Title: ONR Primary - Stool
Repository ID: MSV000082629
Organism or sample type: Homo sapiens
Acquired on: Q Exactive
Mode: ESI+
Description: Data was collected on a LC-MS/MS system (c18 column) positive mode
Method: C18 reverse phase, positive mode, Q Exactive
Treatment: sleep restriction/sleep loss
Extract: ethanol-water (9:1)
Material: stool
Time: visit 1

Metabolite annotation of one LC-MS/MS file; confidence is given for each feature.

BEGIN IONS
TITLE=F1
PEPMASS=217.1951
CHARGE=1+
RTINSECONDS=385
217.195 100 C16H25+ precursor
175.148 14 C13H19+ (loss of C3H6)
161.133 25 C12H17+ (loss of C4H8)
149.133 3 C11H17+ (loss of C5H8)
147.117 29 C11H15+ (loss of C5H10)
135.117 16 C10H15+ (loss of C6H10)
133.101 46 C10H13+ (loss of C6H12)
123.117 3 C9H15+ (loss of C7H10)
121.101 19 C9H13+ (loss of C7H12)
119.086 35 C9H11+ (loss of C7H14)
109.101 5 C8H13+
107.086 14 C8H11+
105.070 19 C8H9+
95.086 15 C7H11+
93.070 11 C7H9+
91.054 23 C7H7+
81.070 12 C6H9+
79.054 5 C6H7+
69.070 4 C5H9+
67.055 11 C5H7+
57.070 4 C4H9+
55.055 3 C4H7+
52.007 2
51.039 2
END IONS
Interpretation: Composition C16H25+; not identified further. Confidence 1.00.

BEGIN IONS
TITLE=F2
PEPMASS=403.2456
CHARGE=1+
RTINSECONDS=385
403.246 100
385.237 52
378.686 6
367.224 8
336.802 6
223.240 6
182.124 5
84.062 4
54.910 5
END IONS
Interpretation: Unassigned.

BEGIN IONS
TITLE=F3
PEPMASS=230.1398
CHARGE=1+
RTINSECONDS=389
230.140 100 C12H16N5+ precursor
189.113 3 C10H13N4+ (loss of C2H3N)
148.087 13 C8H10N3+ (loss of C4H6N2)
124.087 11 C6H10N3+
109.101 3 C8H13+
82.065 3 C5H8N+
66.906 2
56.064 2
END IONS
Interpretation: Composition C12H16N5+; not identified further. Likely class: Diazines. Confidence 0.99.
